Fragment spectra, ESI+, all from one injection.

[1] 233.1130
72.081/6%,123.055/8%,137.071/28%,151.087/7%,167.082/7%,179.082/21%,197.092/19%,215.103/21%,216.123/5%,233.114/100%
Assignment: C9H17N2O5+; most likely C9H16N2O5 as [M+H]+. No structure assigned. RT = 0.3 min.
Peak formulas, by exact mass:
72.081 C4H10N+ (C5H7NO5 lost)
123.055 C6H7N2O+ (C3H10O4 lost)
137.071 C7H9N2O+ (C2H8O4 lost)
151.087 C8H11N2O+ (CH6O4 lost)
167.082 C8H11N2O2+ (CH6O3 lost)
179.082 C9H11N2O2+ (3 H2O lost)
197.092 C9H13N2O3+ (2 H2O lost)
215.103 C9H15N2O4+ (H2O lost)
233.114 C9H17N2O5+ precursor
Possible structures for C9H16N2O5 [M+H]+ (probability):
44% CC(O)c1ncc(C(O)C(O)C(O)CO)[nH]1
56% something else

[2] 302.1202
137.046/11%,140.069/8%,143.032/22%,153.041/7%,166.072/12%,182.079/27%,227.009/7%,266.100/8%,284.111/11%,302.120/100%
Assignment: Ion formula C11H21NNaO7+; adduct and structure open. RT = 0.3 min.
Peak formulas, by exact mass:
140.069 C5H11NNaO2+ (C6H10O5 lost)
143.032 C4H8NaO4+ (C7H13NO3 lost)
182.079 C7H13NNaO3+ (C4H8O4 lost)
284.111 C11H19NNaO6+ (H2O lost)
302.120 C11H21NNaO7+ precursor

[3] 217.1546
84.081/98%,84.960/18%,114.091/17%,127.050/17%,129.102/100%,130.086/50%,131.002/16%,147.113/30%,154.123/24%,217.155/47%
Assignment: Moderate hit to Lys-C4:0, CCCC(=O)NC(CCCCN)C(=O)O; C10H20N2O3 as [M+H]+. The formula is firmer than the structure. The spectrum does not separate it from C4:0 N-Acyl Lysine (CCCC(=O)NCCCCC(N)C(=O)O). RT = 0.4 min.
Peak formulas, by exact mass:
84.081 C5H10N+ (C5H11NO3 lost)
129.102 C6H13N2O+ (C4H8O2 lost)
130.086 C6H12NO2+ (C4H9NO lost)
147.113 C6H15N2O2+ (C4H6O lost)
154.123 C9H16NO+ (CH5NO2 lost)
217.155 C10H21N2O3+ precursor

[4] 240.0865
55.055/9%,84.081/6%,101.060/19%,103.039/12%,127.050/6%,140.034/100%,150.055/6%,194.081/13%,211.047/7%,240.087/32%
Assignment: C11H14NO5+; most likely C11H13NO5 as [M+H]+. No structure assigned. Class: Pyridines and derivatives. RT = 0.4 min.
Peak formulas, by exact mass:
55.055 C4H7+ (C7H7NO5 lost)
84.081 C5H10N+ (C6H4O5 lost)
101.060 C5H9O2+ (C6H5NO3 lost)
103.039 C4H7O3+ (C7H7NO2 lost)
140.034 C6H6NO3+ (C5H8O2 lost)
150.055 C8H8NO2+ (C3H6O3 lost)
194.081 C10H12NO3+ (CH2O2 lost)
240.087 C11H14NO5+ precursor

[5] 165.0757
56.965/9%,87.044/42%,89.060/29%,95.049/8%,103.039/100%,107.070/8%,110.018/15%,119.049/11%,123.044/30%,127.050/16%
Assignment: C6H13O5+; most likely C6H12O5 as [M+H]+. No structure assigned. RT = 0.4 min.
Peak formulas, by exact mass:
87.044 C4H7O2+ (C2H6O3 lost)
89.060 C4H9O2+ (C2H4O3 lost)
103.039 C4H7O3+ (C2H6O2 lost)
107.070 C4H11O3+ (C2H2O2 lost)

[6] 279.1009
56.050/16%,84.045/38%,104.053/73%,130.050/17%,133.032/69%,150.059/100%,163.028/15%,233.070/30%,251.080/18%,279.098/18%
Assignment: C10H19N2O5S+; most likely C10H18N2O5S as [M+H]+. No structure assigned. Class: Carboxylic acids and derivatives. RT = 0.4 min.
Peak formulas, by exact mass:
56.050 C3H6N+
84.045 C4H6NO+ (C6H13NO4S lost)
104.053 C4H10NS+ (C6H9NO5 lost)
130.050 C5H8NO3+ (C5H11NO2S lost)
133.032 C5H9O2S+ (C5H10N2O3 lost)
150.059 C5H12NO2S+ (C5H7NO3 lost)
279.098 C10H19N2O5S+ precursor
Possible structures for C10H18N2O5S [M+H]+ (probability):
11% gamma-Glutamylmethionine, CSCCC(NC(=O)CCC(N)C(=O)O)C(=O)O
89% something else

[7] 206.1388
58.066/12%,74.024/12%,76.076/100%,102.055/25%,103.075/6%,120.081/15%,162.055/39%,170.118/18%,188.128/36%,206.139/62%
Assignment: Dexpanthenol, C9H19NO4, [M+H]+, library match (level 2). SMILES CC(C)(CO)C(O)C(=O)NCCCO. Compound class: Lipids and lipid-like molecules / Fatty Acyls. RT = 0.5 min.
Peak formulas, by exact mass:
58.066 C3H8N+ (C6H12O4 lost)
74.024 C2H4NO2+ (C7H16O2 lost)
76.076 C3H10NO+ (C6H10O3 lost)
102.055 C4H8NO2+ from *C(=O)NCCCO
103.075 C5H11O2+ from *C(O)C(C)(C)CO
170.118 C9H16NO2+ (2 H2O lost)
188.128 C9H18NO3+ (H2O lost)
206.139 C9H20NO4+ precursor

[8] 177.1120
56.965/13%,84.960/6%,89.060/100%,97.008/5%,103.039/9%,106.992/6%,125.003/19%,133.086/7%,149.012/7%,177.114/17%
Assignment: Ion formula C8H17O4+; adduct and structure open. RT = 0.5 min.
Peak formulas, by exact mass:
89.060 C4H9O2+ (C4H8O2 lost)
103.039 C4H7O3+ (C4H10O lost)
177.114 C8H17O4+ precursor

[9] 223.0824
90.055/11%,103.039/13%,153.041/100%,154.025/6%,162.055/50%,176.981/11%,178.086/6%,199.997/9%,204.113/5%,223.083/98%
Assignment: C9H11N4O3+; most likely C9H10N4O3 as [M+H]+. No structure assigned. RT = 0.5 min.
Peak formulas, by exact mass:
90.055 C3H8NO2+ (C6H3N3O lost)
103.039 C4H7O3+ (C5H4N4 lost)
153.041 C5H5N4O2+ (C4H6O lost)
154.025 C5H4N3O3+ (C4H7N lost)
223.083 C9H11N4O3+ precursor
Possible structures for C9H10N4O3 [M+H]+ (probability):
13% 1-(3-oxobutyl)-3,7-dihydropurine-2,6-dione, CC(=O)CCn1c(=O)[nH]c2nc[nH]c2c1=O
87% something else

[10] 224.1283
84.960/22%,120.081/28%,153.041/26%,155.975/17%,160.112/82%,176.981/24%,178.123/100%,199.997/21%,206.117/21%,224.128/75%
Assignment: Ion formula C12H18NO3+; adduct and structure open. RT = 0.6 min.
Peak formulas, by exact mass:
120.081 C8H10N+ (C4H8O3 lost)
160.112 C11H14N+ (CH2O2 + H2O lost)
178.123 C11H16NO+ (CH2O2 lost)
206.117 C12H16NO2+ (H2O lost)
224.128 C12H18NO3+ precursor

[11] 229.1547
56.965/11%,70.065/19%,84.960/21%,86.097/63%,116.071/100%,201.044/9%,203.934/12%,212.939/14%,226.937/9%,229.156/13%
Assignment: C11H21N2O3+; most likely C11H20N2O3 as [M+H]+. No structure assigned. Class: Carboxylic acids and derivatives. RT = 0.9 min.
Peak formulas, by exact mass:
70.065 C4H8N+ (C7H13NO3 lost)
86.097 C5H12N+ (C6H9NO3 lost)
116.071 C5H10NO2+ (C6H11NO lost)
229.156 C11H21N2O3+ precursor
Possible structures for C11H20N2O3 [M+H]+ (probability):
14% H-Ile-Pro-OH, CCC(C)C(N)C(=O)N1CCCC1C(=O)O
11% Leucylproline, CC(C)CC(N)C(=O)N1CCCC1C(=O)O
75% something else

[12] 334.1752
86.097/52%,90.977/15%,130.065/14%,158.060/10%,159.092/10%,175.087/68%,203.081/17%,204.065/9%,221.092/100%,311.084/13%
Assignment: C17H24N3O4+; most likely C17H23N3O4 as [M+H]+. No structure assigned. RT = 1.0 min.
Peak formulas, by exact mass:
86.097 C5H12N+
130.065 C9H8N+
158.060 C10H8NO+ (C7H16N2O3 lost)
159.092 C10H11N2+ (C7H13NO4 lost)
175.087 C10H11N2O+ (C7H13NO3 lost)
203.081 C11H11N2O2+ (C6H13NO2 lost)
204.065 C11H10NO3+ (C6H14N2O lost)
221.092 C11H13N2O3+ (C6H11NO lost)
Possible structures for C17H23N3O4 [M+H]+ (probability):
11% CC(C)CC(N)C(=O)NC(CC1C(=O)Nc2ccccc21)C(=O)O (in silico)
89% something else

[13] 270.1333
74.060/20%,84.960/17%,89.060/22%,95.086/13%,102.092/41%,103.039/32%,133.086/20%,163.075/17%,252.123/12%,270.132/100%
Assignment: C13H20NO5+; most likely C13H19NO5 as [M+H]+. No structure assigned. RT = 1.0 min.
Peak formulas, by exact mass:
74.060 C3H8NO+ (C10H12O4 lost)
89.060 C4H9O2+ (C9H11NO3 lost)
95.086 C7H11+ (C6H9NO5 lost)
102.092 C5H12NO+ (C8H8O4 lost)
103.039 C4H7O3+ (C9H13NO2 lost)
163.075 C10H11O2+ (C3H9NO3 lost)
252.123 C13H18NO4+ (H2O lost)
270.132 C13H20NO5+ precursor

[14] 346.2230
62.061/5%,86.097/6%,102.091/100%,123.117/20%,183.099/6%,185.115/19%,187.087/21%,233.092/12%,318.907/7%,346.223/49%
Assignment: C17H32NO6+; most likely C17H31NO6 as [M+H]+. No structure assigned. RT = 1.1 min.
Peak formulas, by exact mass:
62.061 C2H8NO+
86.097 C5H12N+
102.091 C5H12NO+
123.117 C9H15+
346.223 C17H32NO6+ precursor
Possible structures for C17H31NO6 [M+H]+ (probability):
16% CC1(C)CC(OC(=O)CCC(=O)OCCO)CC(C)(C)N1CCO (in silico)
5% CC1(C)CC(OCCOC(=O)CCC(=O)O)CC(C)(C)N1CCO (in silico)
79% something else

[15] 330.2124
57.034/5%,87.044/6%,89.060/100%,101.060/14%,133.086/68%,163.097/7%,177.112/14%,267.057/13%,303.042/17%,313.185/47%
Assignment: C13H32NO8+; most likely C13H28O8 as [M+NH4]+. No structure assigned. Class: Glycerolipids. RT = 1.2 min.
Peak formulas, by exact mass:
57.034 C3H5O+
87.044 C4H7O2+
89.060 C4H9O2+
101.060 C5H9O2+
163.097 C7H15O4+ (C6H17NO4 lost)
177.112 C8H17O4+ (C5H15NO4 lost)
313.185 C13H29O8+ (NH3 lost)
Possible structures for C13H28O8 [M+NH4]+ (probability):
7% OCCOCCOCCOCC(O)COCCOCCO (in silico)
4% OCCOCCOCCOCCOCC(O)COCCO (in silico)
3% pentaerythritol ethoxylate (3/4 EO/OH), OCCOCC(COCCO)(COCCO)COCCO
86% something else

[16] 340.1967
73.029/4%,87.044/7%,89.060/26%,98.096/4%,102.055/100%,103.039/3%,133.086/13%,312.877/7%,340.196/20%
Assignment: Ion formula C14H30NO8+; adduct and structure open. Class: Carboxylic acids and derivatives. RT = 2.1 min.
Peak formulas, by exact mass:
73.029 C3H5O2+
87.044 C4H7O2+
89.060 C4H9O2+
102.055 C4H8NO2+
340.196 C14H30NO8+ precursor

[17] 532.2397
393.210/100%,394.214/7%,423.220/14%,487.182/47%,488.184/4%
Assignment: Not annotated. RT = 2.1 min

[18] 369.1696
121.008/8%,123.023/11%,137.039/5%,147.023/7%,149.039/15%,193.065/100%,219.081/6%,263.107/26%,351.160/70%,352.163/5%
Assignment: Formula only (level 4): ion C22H25O5+; adduct uncertain. RT = 2.2 min.
Peak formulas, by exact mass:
193.065 C14H9O+ (C8H16O4 lost)
219.081 C16H11O+ (C6H14O4 lost)
263.107 C18H15O2+ (C4H10O3 lost)
351.160 C22H23O4+ (H2O lost)

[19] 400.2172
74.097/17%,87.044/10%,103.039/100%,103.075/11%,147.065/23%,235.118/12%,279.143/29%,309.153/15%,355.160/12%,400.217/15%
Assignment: C16H34NO10+; most likely C16H30O10 as [M+NH4]+. No structure assigned. Class: Carboxylic acids and derivatives. RT = 2.2 min.
Peak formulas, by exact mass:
87.044 C4H7O2+
103.039 C4H7O3+
103.075 C5H11O2+
147.065 C6H11O4+
235.118 C10H19O6+ (C6H15NO4 lost)
279.143 C12H23O7+ (C4H11NO3 lost)
309.153 C13H25O8+ (C3H9NO2 lost)
355.160 C14H27O10+ (C2H7N lost)
400.217 C16H34NO10+ precursor
Possible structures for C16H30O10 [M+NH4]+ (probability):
14% COC(=O)CCOCCOCCOCCOCCOCCOCC(=O)O
11% CCOC(=O)COCCOCCOCCOCCOCCOCC(=O)O (in silico)
75% something else

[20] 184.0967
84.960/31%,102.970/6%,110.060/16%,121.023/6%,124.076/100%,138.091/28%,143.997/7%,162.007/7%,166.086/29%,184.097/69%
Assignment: Ion formula C9H14NO3+; adduct and structure open. RT = 2.3 min.
Peak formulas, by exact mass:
110.060 C6H8NO+ (C3H6O2 lost)
124.076 C7H10NO+ (C2H4O2 lost)
138.091 C8H12NO+ (CH2O2 lost)
166.086 C9H12NO2+ (H2O lost)
184.097 C9H14NO3+ precursor

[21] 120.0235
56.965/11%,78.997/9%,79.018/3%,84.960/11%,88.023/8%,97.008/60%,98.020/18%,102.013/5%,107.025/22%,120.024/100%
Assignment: Unknown. RT = 2.4 min

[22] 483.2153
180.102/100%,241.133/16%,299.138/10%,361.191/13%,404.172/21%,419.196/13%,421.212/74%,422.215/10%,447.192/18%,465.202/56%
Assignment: C26H31N2O7+; most likely C26H30N2O7 as [M+H]+. No structure assigned. RT = 2.6 min.
Peak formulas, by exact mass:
180.102 C10H14NO2+
241.133 C15H17N2O+
299.138 C17H19N2O3+ (C9H12O4 lost)
361.191 C23H25N2O2+ (C3H6O5 lost)
419.196 C25H27N2O4+ (CH2O2 + H2O lost)
421.212 C25H29N2O4+ (CH2O3 lost)
447.192 C26H27N2O5+ (2 H2O lost)
465.202 C26H29N2O6+ (H2O lost)

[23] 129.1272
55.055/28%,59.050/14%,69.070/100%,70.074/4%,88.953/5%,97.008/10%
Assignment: C8H17O+; most likely C8H16O as [M+H]+. No structure assigned. RT = 2.7 min.
Peak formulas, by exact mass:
55.055 C4H7+ (C4H10O lost)
59.050 C3H7O+ (C5H10 lost)
69.070 C5H9+ (C3H8O lost)

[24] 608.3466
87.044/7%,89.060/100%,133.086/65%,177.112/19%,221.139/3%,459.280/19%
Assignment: C25H54NO15+; most likely C25H50O15 as [M+NH4]+. No structure assigned. Class: Organooxygen compounds. RT = 2.7 min.
Peak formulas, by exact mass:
87.044 C4H7O2+
89.060 C4H9O2+
177.112 C8H17O4+
459.280 C20H43O11+ (C5H11NO4 lost)
Possible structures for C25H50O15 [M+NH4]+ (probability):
13% OCCOCCOCCOCCOCCOCCOCCOCCOCCOCCOC1OCC(O)C(O)C1O (in silico)
6% OCCOCCOCCOCCOCCOCCOCCOCCOCCOCCOC1OC(CO)C(O)C1O (in silico)
4% O=C(O)OCCOCCOCCOCCOCCOCCOCCOCCOCCOCCOCCOCCO
77% something else

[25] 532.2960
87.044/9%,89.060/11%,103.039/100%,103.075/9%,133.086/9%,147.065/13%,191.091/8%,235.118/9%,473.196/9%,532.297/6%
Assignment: C22H46NO13+; most likely C22H42O13 as [M+NH4]+. No structure assigned. Class: Carboxylic acids and derivatives. RT = 2.8 min.
Peak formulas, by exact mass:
87.044 C4H7O2+
89.060 C4H9O2+
103.039 C4H7O3+
103.075 C5H11O2+
147.065 C6H11O4+
191.091 C8H15O5+
235.118 C10H19O6+
532.297 C22H46NO13+ precursor
Possible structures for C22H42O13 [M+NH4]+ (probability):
21% COC(=O)CCOCCOCCOCCOCCOCCOCCOCCOCCOCC(=O)O
18% O=CCOCCOCCOCCOCCOCCOCCOCCOCCOCCOCC(=O)O
6% COC(=O)COCCOCCOCCOCCOCCOCCOCCOCCOCC(=O)OC
6% CC(=O)OCCOCCOCCOCCOCCOCCOCCOCCOCCOCC(=O)O
49% something else

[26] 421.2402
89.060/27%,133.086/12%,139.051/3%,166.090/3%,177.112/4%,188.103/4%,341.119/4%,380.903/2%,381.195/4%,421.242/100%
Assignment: C18H38NaO9+; most likely C18H38O9 as [M+Na]+. No structure assigned. Class: Organooxygen compounds. This ion alone may not settle the call. RT = 3.1 min.
Peak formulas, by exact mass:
89.060 C4H9O2+
177.112 C8H17O4+
421.242 C18H38NaO9+ precursor

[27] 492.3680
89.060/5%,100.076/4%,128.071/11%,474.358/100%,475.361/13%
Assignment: C29H50NO5+; most likely C29H49NO5 as [M+H]+. No structure assigned. Class: Steroids and steroid derivatives. RT = 3.9 min.
Peak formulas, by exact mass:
128.071 C6H10NO2+
474.358 C29H48NO4+ (H2O lost)

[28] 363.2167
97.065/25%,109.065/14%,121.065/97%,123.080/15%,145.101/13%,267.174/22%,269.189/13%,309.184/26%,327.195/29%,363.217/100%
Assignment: Putatively Hydrocortisone (C21H30O5, [M+H]+): CC12CCC(=O)C=C1CCC1C2C(O)CC2(C)C1CCC2(O)C(=O)CO. Belongs to Steroids and steroid derivatives. RT = 3.9 min.
Peak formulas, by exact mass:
97.065 C6H9O+
109.065 C7H9O+
121.065 C8H9O+
123.080 C8H11O+
145.101 C11H13+
267.174 C19H23O+ (C2H8O4 lost)
269.189 C19H25O+ (C2H6O4 lost)
309.184 C21H25O2+ (3 H2O lost)
327.195 C21H27O3+ (2 H2O lost)
363.217 C21H31O5+ precursor

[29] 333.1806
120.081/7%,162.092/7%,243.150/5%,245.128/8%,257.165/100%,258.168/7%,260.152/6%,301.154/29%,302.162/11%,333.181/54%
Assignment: C18H25N2O4+; most likely C18H24N2O4 as [M+H]+. No structure assigned. RT = 3.9 min.
Peak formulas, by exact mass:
120.081 C8H10N+
162.092 C10H12NO+ (C8H13NO3 lost)
243.150 C15H19N2O+ (C3H6O3 lost)
245.128 C14H17N2O2+ (C4H8O2 lost)
257.165 C16H21N2O+ (C2H4O3 lost)
301.154 C17H21N2O3+ (CH4O lost)
302.162 C17H22N2O3+•
333.181 C18H25N2O4+ precursor

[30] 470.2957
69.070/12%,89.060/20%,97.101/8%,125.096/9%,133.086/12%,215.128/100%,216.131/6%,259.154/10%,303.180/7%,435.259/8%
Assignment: C21H44NO10+; most likely C21H40O10 as [M+NH4]+. No structure assigned. RT = 4.0 min.
Peak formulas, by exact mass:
69.070 C5H9+
89.060 C4H9O2+
97.101 C7H13+
125.096 C8H13O+
215.128 C11H19O4+
435.259 C21H39O9+ (H2O + NH3 lost)
Possible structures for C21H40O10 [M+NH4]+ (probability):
19% O=C(O)CCCCCCCC(=O)OCCOCCOCCOCCOCCOCCO (in silico)
81% something else

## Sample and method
Organism or sample type: Homo sapiens
MS platform: Q Exactive
Study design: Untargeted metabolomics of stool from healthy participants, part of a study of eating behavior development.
Sample: extract: ethanol-water (9:1); method: C18 RP-UHPLC, Q Exactive, positive mode; clinical group: healthy; material: stool
Title: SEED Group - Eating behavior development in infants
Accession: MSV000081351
